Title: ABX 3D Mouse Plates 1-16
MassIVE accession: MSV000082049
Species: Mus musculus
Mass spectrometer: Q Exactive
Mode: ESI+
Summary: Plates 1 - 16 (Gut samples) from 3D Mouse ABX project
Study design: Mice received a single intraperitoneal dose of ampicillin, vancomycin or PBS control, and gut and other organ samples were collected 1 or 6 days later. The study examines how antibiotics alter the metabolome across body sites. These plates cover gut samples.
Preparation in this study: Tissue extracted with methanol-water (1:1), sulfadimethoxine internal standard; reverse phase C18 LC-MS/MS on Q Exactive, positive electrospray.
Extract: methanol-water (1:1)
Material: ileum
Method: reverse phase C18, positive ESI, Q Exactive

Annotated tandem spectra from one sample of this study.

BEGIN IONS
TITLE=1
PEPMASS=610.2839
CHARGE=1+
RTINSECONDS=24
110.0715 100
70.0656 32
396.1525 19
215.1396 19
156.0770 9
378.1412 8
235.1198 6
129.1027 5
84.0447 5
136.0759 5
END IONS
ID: Fragments: 110.0715 C5H8N3+, 70.0656 C4H8N+. Ion C26H40N7O10+, likely [M+H]+ of C26H39N7O10; structure open. Class: Polypeptides.
Structure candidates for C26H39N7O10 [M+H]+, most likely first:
  CC(C)C(NC(=O)C1CCCN1C(=O)C(Cc1cnc[nH]1)NC(=O)C(CCC(=O)O)NC(=O)C(N)CCC(=O)O)C(=O)O (in silico) (20%)
  not listed (80%)

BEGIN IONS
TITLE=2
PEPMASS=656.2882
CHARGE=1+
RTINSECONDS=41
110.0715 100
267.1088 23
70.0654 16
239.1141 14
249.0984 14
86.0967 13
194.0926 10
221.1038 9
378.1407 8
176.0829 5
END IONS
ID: Fragment formulas: 249.0984 C11H13N4O3+, 239.1141 C10H15N4O3+, 110.0715 C5H8N3+, 70.0654 C4H8N+. Ion C27H42N7O12+, likely [M+H]+ of C27H41N7O12; structure open. Class: Polypeptides.
Structure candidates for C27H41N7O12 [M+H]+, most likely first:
  CC(C)CC(NC(=O)C(CCC(=O)O)NC(=O)C(CCC(=O)O)NC(=O)C(CCC(=O)O)NC(=O)C(N)Cc1cnc[nH]1)C(=O)O (in silico) (5%)
  CCC(C)C(NC(=O)C(CCC(=O)O)NC(=O)C(CCC(=O)O)NC(=O)C(CCC(=O)O)NC(=O)C(N)Cc1cnc[nH]1)C(=O)O (in silico) (5%)
  not listed (90%)

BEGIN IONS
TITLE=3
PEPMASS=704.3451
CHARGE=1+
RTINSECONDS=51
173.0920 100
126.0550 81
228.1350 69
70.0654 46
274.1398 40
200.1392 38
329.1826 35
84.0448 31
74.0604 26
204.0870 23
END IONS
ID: Peaks explained: 274.1398 C11H20N3O5+, 228.1350 C10H18N3O3+, 200.1392 C9H18N3O2+, 173.0920 C7H13N2O3+, 126.0550 C6H8NO2+, 70.0654 C4H8N+. Ion C29H50N7O13+, likely [M+H]+ of C29H49N7O13; structure open. Class: Carboxylic acids and derivatives.

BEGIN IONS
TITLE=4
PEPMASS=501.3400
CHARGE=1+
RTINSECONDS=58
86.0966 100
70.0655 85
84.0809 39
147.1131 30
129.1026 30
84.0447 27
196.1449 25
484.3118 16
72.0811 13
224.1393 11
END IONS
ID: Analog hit: glutaminylleucyllysine | CC(C)CC(NC(=O)C(N)CCC(N)=O)C(=O)NC(CCCCN)C(=O)O | [M+H]+ | delta +113.0841 | +C6H11NO. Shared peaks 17, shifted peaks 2. Likely C23H44N6O6, observed as [M+H]+. The link is tentative.

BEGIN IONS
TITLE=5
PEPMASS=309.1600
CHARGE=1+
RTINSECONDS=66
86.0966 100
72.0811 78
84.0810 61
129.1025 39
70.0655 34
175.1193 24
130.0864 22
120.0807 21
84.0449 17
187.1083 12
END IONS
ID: Main product ions: 86.0966 C5H12N+, 72.0811 C4H10N+. Formula only (level 4): C19H20N2O2, [M+H]+.

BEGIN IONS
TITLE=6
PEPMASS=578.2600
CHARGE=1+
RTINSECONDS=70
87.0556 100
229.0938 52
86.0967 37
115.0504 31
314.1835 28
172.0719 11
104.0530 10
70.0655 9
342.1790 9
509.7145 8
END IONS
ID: Assigned ions: 229.0938 C8H13N4O4+, 115.0504 C4H7N2O2+, 87.0556 C3H7N2O+, 86.0967 C5H12N+. Ion C22H40N7O9S+, likely [M+H]+ of C22H39N7O9S; structure open.

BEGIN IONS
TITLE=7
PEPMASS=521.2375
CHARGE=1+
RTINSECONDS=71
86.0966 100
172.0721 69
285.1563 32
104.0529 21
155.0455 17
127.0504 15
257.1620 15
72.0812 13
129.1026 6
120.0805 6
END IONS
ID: Main product ions: 285.1563 C12H21N4O4+, 172.0721 C6H10N3O3+, 86.0966 C5H12N+. Ion C20H37N6O8S+, likely [M+H]+ of C20H36N6O8S; structure open.

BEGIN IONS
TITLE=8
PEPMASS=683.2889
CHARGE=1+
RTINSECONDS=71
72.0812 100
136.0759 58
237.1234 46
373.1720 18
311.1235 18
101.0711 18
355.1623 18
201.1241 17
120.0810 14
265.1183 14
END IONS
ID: Ion C29H43N6O13+, likely [M+H]+ of C29H42N6O13; structure open.

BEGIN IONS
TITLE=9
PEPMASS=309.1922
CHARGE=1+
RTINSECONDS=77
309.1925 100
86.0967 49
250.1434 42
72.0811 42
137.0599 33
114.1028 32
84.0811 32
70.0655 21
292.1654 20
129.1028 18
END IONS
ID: Ion C15H25N4O3+, likely [M+H]+ of C15H24N4O3; structure open.
Structure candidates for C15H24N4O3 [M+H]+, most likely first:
  COc1cc(CCC(=O)NCCCCNC(=N)N)ccc1O (in silico) (11%)
  COc1ccc(CCC(=O)NCCCCNC(=N)N)cc1O (in silico) (8%)
  not listed (81%)

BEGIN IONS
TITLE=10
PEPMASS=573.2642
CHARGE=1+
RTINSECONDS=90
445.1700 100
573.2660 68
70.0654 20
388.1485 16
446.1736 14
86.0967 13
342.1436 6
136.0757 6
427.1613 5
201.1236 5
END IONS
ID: Ion C25H38N6NaO8+, likely [M+Na]+ of C25H38N6O8; structure open. This ion alone may not settle the call.

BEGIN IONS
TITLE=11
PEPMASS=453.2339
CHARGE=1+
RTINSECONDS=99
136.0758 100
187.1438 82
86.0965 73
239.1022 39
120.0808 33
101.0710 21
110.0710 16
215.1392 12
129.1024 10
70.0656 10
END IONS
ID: Fragment formulas: 239.1022 C11H15N2O4+, 187.1438 C9H19N2O2+, 136.0758 C8H10NO+, 120.0808 C8H10N+, 101.0710 C4H9N2O+, 86.0965 C5H12N+. Ion C21H33N4O7+, likely [M+H]+ of C21H32N4O7; structure open. Class: Polypeptides.

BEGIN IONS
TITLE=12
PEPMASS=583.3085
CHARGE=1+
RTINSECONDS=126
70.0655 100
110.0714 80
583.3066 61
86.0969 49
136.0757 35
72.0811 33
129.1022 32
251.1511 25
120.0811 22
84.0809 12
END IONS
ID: Ion formula C26H43N6O9+; adduct and structure open. This ion alone may not settle the call.

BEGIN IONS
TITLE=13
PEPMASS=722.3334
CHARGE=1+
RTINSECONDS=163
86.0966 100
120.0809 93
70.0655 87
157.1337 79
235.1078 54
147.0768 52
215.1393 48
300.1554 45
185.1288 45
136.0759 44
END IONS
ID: Peaks explained: 120.0809 C8H10N+, 86.0966 C5H12N+, 70.0655 C4H8N+. Ion C32H48N7O12+, likely [M+H]+ of C32H47N7O12; structure open.
Structure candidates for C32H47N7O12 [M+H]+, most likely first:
  CC(C)CC(NC(=O)C(C)N)C(=O)NC(CC(=O)O)C(=O)NC(Cc1ccccc1)C(=O)NC(CCC(=O)O)C(=O)NC(CCC(N)=O)C(=O)O (in silico) (10%)
  not listed (90%)

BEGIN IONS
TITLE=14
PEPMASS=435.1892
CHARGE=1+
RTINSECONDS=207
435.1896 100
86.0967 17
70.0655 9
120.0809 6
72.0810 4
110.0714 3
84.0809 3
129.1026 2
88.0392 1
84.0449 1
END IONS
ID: Ion C23H28N2NaO5+, likely [M+Na]+ of C23H28N2O5; structure open. Class: Cinnamic acids and derivatives. This ion alone may not settle the call.

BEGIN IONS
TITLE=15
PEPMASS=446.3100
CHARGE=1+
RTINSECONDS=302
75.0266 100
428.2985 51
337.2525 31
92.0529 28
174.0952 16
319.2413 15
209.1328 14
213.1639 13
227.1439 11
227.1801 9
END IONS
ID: Peaks explained: 428.2985 C27H42NOS+, 337.2525 C24H33O+, 319.2413 C24H31+, 174.0952 C8H16NOS+, 92.0529 C3H10NS+, 75.0266 C3H7S+. Ion formula probably C27H44NO2S+.
Structure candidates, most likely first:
  CSCCNC(=O)CCC(C)C1CCC2C3C(O)C(O)C4CC(O)CCC4(C)C3CCC12C as [M+H-2H2O]+ (17%)
  CSCCNC(=O)CCC(C)C1CCC2C3C(O)CC4CC(=O)CCC4(C)C3CCC12C as [M+H-H2O]+ (in silico) (6%)
  not listed (77%)

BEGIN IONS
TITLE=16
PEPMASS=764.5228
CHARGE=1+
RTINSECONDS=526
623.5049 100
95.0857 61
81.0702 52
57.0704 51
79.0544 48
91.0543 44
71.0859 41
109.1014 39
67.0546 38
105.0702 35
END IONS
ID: Fragments: 623.5049 C41H67O4+, 95.0857 C7H11+, 81.0702 C6H9+. [M+H]+ of PE 38:6, C43H74NO8P (rule-based lipid annotation). Sum composition; the individual chains are not resolved.

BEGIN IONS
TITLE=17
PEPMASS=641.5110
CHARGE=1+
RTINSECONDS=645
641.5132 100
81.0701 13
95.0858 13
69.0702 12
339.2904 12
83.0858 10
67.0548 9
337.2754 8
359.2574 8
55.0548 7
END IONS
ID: Peaks explained: 95.0858 C7H11+, 81.0701 C6H9+, 69.0702 C5H9+. Ion C39H70NaO5+, likely [M+Na]+ of C39H70O5; structure open. Class: Glycerolipids.
